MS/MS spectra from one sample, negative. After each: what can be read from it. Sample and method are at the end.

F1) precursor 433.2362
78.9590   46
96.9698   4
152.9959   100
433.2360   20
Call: Ion C21H38O7P-, likely [M-H]- of C21H39O7P; structure open. tR 3.6 min. Energy setting: 40.
Peaks: 433.2360 C21H38O7P- precursor | 152.9959 C3H6O5P- | 96.9698 H2O4P- | 78.9590 O3P-

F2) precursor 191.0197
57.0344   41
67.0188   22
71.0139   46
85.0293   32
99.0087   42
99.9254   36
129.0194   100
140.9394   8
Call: Ion C6H7O7-, likely [M-H]- of C6H8O7; structure open. tR 3.7 min. Energy setting: 40.
Peaks: 129.0194 C5H5O4- (CH2O3 lost) | 99.0087 C4H3O3- (C2H4O4 lost) | 85.0293 C4H5O2- | 71.0139 C3H3O2- | 67.0188 C4H3O- | 57.0344 C3H5O-
Chance of each structure for C6H8O7 [M-H]-: 0.30 Citric acid, O=C(O)CC(O)(CC(=O)O)C(=O)O | 0.08 O=C(O)C1(O)C(=O)OC(CO)C1O | 0.07 Isocitric acid, O=C(O)CC(C(=O)O)C(O)C(=O)O | 0.06 galactaro-1,5-lactone, O=C1OC(C(=O)O)C(O)C(O)C1O | 0.03 O=C(O)C(O)C1OC(O)C(=O)C1O (in silico) | 0.46 something else

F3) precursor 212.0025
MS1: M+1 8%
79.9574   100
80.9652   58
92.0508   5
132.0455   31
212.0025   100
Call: C8H7NO4S, seen as [M-H]-. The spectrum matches Indoxyl sulfate, O=S(=O)(O)Oc1c[nH]c2ccccc12 (MSI level 2). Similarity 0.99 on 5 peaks. tR 3.7 min. Energy setting: 40.
Peaks: 212.0025 C8H6NO4S- precursor | 132.0455 C8H6NO- (piece *Oc1c[nH]c2ccccc12) | 92.0508 C6H6N- | 80.9652 HO3S-

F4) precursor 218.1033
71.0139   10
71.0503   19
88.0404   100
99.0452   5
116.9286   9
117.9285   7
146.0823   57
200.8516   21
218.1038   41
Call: [M-H]- of pantothenic acid (C9H17NO5); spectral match. CC(C)(CO)C(O)C(=O)NCCC(=O)O. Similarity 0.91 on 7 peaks. tR 3.7 min. Energy setting: 40.
Peaks: 218.1038 C9H16NO5- precursor | 146.0823 C6H12NO3- (piece *NC(=O)C(O)C(C)(C)CO) | 99.0452 C5H7O2- | 88.0404 C3H6NO2- | 71.0503 C4H7O- (piece *C(C)(C)CO) | 71.0139 C3H3O2-

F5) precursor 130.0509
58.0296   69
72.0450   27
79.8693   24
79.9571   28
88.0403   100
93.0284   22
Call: Ion C5H8NO3-, likely [M-H]- of C5H9NO3; structure open. Likely class: Carboxylic acids and derivatives. tR 3.7 min. Energy setting: 40.
Peaks: 88.0403 C3H6NO2- (C2H2O lost) | 72.0450 C3H6NO- (C2H2O2 lost) | 58.0296 C2H4NO- (C3H4O2 lost)
Chance of each structure for C5H9NO3 [M-H]-: 0.30 N-Acetyl-beta-alanine, CC(=O)NCCC(=O)O | 0.07 N-acetylalanine, CC(=O)NC(C)C(=O)O | 0.63 something else

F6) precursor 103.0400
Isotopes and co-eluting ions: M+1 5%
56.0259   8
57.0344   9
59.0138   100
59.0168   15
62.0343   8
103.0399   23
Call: Composition C4H7O3-; not identified further. tR 3.8 min. Energy setting: 40.
Peaks: 103.0399 C4H7O3- precursor | 59.0138 C2H3O2- (C2H4O lost) | 57.0344 C3H5O- (CH2O2 lost)

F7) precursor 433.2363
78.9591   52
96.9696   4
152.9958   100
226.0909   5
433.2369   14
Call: Ion C21H38O7P-, likely [M-H]- of C21H39O7P; structure open. Likely class: Glycerophospholipids. tR 3.8 min. Energy setting: 40.
Peaks: 433.2369 C21H38O7P- precursor | 152.9958 C3H6O5P- | 96.9696 H2O4P- | 78.9591 O3P-

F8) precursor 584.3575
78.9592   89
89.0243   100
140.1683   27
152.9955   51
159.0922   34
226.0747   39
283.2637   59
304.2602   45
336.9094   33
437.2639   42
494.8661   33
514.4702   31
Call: Unknown. tR 3.8 min. Energy setting: 40.

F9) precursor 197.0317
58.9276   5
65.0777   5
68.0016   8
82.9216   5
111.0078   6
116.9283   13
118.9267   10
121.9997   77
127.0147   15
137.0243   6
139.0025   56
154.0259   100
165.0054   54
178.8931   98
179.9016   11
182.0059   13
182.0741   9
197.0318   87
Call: Ion C6H5N4O4-, likely [M-H]- of C6H6N4O4; structure open. tR 3.8 min. Energy setting: 40.
Peaks: 197.0318 C6H5N4O4- precursor | 154.0259 C5H4N3O3- (HNCO lost) | 139.0025 C4HN3O3-• | 127.0147 C4H3N2O3- (C2H2N2O lost) | 121.9997 C4N3O2- (C2H5NO2 lost)
Chance of each structure for C6H6N4O4 [M-H]-: 0.07 1-methoxy-7,9-dihydro-3H-purine-2,6,8-trione, COn1c(=O)[nH]c2[nH]c(=O)[nH]c2c1=O | 0.05 9-methoxy-3,7-dihydropurine-2,6,8-trione, COn1c(=O)[nH]c2c(=O)[nH]c(=O)[nH]c21 | 0.88 something else

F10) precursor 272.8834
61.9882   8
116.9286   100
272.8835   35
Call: No annotation. tR 3.8 min. Energy setting: 40.

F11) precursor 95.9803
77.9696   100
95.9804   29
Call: Not annotated. tR 3.8 min. Energy setting: 40.

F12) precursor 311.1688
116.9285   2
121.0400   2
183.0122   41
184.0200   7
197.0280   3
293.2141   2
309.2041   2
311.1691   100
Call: Ion C17H27O3S-, likely [M-H]- of C17H28O3S; structure open. tR 3.9 min. Energy setting: 40.
Peaks: 311.1691 C17H27O3S- precursor | 197.0280 C9H9O3S- | 184.0200 C8H8O3S-• | 183.0122 C8H7O3S-
Chance of each structure for C17H28O3S [M-H]-: 0.13 4-undecan-3-ylbenzenesulfonic acid, CCCCCCCCC(CC)c1ccc(S(=O)(=O)O)cc1 | 0.11 4-undecan-6-ylbenzenesulfonic acid, CCCCCC(CCCCC)c1ccc(S(=O)(=O)O)cc1 | 0.07 C11-LAS, CCCCCCC(CCCC)c1ccc(S(=O)(=O)O)cc1 | 0.07 4-undecan-2-ylbenzenesulfonic acid, CCCCCCCCCC(C)c1ccc(S(=O)(=O)O)cc1 | 0.62 something else

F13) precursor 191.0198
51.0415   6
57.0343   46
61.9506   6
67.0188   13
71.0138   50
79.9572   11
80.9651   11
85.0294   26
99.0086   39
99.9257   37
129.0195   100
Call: Ion C6H7O7-, likely [M-H]- of C6H8O7; structure open. tR 3.9 min. Energy setting: 40.
Peaks: 129.0195 C5H5O4- (CH2O3 lost) | 99.0086 C4H3O3- (C2H4O4 lost) | 85.0294 C4H5O2- | 71.0138 C3H3O2- | 67.0188 C4H3O- | 57.0343 C3H5O-
Chance of each structure for C6H8O7 [M-H]-: 0.30 Citric acid, O=C(O)CC(O)(CC(=O)O)C(=O)O | 0.08 O=C(O)C1(O)C(=O)OC(CO)C1O | 0.07 Isocitric acid, O=C(O)CC(C(=O)O)C(O)C(=O)O | 0.06 galactaro-1,5-lactone, O=C1OC(C(=O)O)C(O)C(O)C1O | 0.03 O=C(O)C(O)C1OC(O)C(=O)C1O (in silico) | 0.46 something else

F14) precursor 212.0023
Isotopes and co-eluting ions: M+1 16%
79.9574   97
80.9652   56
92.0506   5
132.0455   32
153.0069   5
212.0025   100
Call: Indoxyl sulfate, C8H7NO4S, [M-H]-, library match (level 2). SMILES O=S(=O)(O)Oc1c[nH]c2ccccc12. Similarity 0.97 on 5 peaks. tR 3.9 min. Energy setting: 40.
Peaks: 212.0025 C8H6NO4S- precursor | 132.0455 C8H6NO- (piece *Oc1c[nH]c2ccccc12) | 92.0506 C6H6N- | 80.9652 HO3S-

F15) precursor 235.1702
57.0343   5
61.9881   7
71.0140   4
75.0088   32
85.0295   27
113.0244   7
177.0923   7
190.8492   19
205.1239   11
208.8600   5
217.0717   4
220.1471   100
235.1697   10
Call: Ion C15H23O2-, likely [M-H]- of C15H24O2; structure open. tR 3.9 min. Energy setting: 40.
Peaks: 235.1697 C15H23O2- precursor | 220.1471 C14H20O2-• | 205.1239 C13H17O2- (C2H6 lost) | 177.0923 C11H13O2- (C4H10 lost) | 85.0295 C4H5O2- | 71.0140 C3H3O2- | 57.0343 C3H5O-
Chance of each structure for C15H24O2 [M-H]-: 0.13 2,6-di-tert-butyl-4-methoxyphenol, COc1cc(C(C)(C)C)c(O)c(C(C)(C)C)c1 | 0.11 2,5-Di-tert-butyl-4-methoxyphenol, COc1cc(C(C)(C)C)c(O)cc1C(C)(C)C | 0.76 something else

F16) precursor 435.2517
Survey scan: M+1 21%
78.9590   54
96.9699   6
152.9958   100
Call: Ion C21H40O7P-, likely [M-H]- of C21H41O7P; structure open. tR 3.9 min. Energy setting: 40.
Peaks: 152.9958 C3H6O5P- | 96.9699 H2O4P- | 78.9590 O3P-

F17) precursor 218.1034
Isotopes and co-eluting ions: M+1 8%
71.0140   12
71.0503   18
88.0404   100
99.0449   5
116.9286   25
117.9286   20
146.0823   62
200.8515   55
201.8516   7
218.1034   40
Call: C9H17NO5, seen as [M-H]-; assigned to pantothenic acid, CC(C)(CO)C(O)C(=O)NCCC(=O)O. tR 3.9 min. Energy setting: 40.
Peaks: 218.1034 C9H16NO5- precursor | 146.0823 C6H12NO3- (piece *NC(=O)C(O)C(C)(C)CO) | 99.0449 C5H7O2- | 88.0404 C3H6NO2- | 71.0503 C4H7O- (piece *C(C)(C)CO) | 71.0140 C3H3O2-
Chance of each structure for C9H17NO5 [M-H]-: 0.92 pantothenic acid, CC(C)(CO)C(O)C(=O)NCCC(=O)O | 0.08 something else

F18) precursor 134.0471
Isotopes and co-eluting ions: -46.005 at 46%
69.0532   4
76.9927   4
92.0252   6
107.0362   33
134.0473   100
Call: Composition C5H4N5-; not identified further. tR 3.9 min. Energy setting: 40.
Peaks: 134.0473 C5H4N5- precursor | 107.0362 C4H3N4- (HCN lost) | 92.0252 C4H2N3- (CH2N2 lost)

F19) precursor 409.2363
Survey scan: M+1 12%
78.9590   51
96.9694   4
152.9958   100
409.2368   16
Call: Composition C19H38O7P-; not identified further. tR 3.9 min. Energy setting: 40.
Peaks: 409.2368 C19H38O7P- precursor | 152.9958 C3H6O5P- | 96.9694 H2O4P- | 78.9590 O3P-

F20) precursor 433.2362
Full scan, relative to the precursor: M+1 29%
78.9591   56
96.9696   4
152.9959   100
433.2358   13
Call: Ion C21H38O7P-, likely [M-H]- of C21H39O7P; structure open. tR 3.9 min. Energy setting: 40.
Peaks: 433.2358 C21H38O7P- precursor | 152.9959 C3H6O5P- | 96.9696 H2O4P- | 78.9591 O3P-

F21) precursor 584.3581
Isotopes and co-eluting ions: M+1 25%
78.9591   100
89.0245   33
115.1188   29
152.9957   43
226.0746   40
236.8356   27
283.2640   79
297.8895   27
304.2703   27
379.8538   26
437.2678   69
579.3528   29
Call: Unassigned. tR 4.0 min. Energy setting: 40.

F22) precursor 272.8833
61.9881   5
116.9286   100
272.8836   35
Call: Unassigned. tR 4.0 min. Energy setting: 40.

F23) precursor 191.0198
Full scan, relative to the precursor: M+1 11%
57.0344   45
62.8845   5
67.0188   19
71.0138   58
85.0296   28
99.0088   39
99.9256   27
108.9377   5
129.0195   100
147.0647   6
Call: Ion C6H7O7-, likely [M-H]- of C6H8O7; structure open. tR 4.1 min. Energy setting: 40.
Peaks: 129.0195 C5H5O4- (CH2O3 lost) | 99.0088 C4H3O3- (C2H4O4 lost) | 85.0296 C4H5O2- | 71.0138 C3H3O2- | 67.0188 C4H3O- | 57.0344 C3H5O-
Chance of each structure for C6H8O7 [M-H]-: 0.30 Citric acid, O=C(O)CC(O)(CC(=O)O)C(=O)O | 0.08 O=C(O)C1(O)C(=O)OC(CO)C1O | 0.07 Isocitric acid, O=C(O)CC(C(=O)O)C(O)C(=O)O | 0.06 galactaro-1,5-lactone, O=C1OC(C(=O)O)C(O)C(O)C1O | 0.03 O=C(O)C(O)C1OC(O)C(=O)C1O (in silico) | 0.46 something else

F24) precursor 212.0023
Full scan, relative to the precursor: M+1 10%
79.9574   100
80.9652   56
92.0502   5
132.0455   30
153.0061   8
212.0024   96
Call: Level 2: Indoxyl sulfate | C8H7NO4S | [M-H]- | OS(=O)(=O)Oc1c[nH]c2ccccc12. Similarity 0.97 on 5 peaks. tR 4.1 min. Energy setting: 40.
Peaks: 212.0024 C8H6NO4S- precursor | 132.0455 C8H6NO- (piece *Oc1c[nH]c2ccccc12) | 92.0502 C6H6N- | 80.9652 HO3S-

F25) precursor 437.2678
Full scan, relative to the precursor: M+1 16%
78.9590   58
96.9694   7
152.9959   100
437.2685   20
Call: Composition C21H42O7P-; not identified further. tR 4.1 min. Energy setting: 40.
Peaks: 437.2685 C21H42O7P- precursor | 152.9959 C3H6O5P- | 96.9694 H2O4P- | 78.9590 O3P-

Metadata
Mass spectrometer: Thermo Q Exactive HF-X Orbitrap
Preparation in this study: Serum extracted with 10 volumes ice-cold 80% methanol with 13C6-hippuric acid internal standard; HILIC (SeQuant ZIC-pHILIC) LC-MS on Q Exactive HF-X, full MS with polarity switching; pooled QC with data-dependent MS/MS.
This injection: run type: pooled QC; method: negative ion data-dependent MS/MS; chromatography: HILIC; SeQuant ZIC- pHILIC (150 x 2.1mm,5um); material: Blood (serum)
Title: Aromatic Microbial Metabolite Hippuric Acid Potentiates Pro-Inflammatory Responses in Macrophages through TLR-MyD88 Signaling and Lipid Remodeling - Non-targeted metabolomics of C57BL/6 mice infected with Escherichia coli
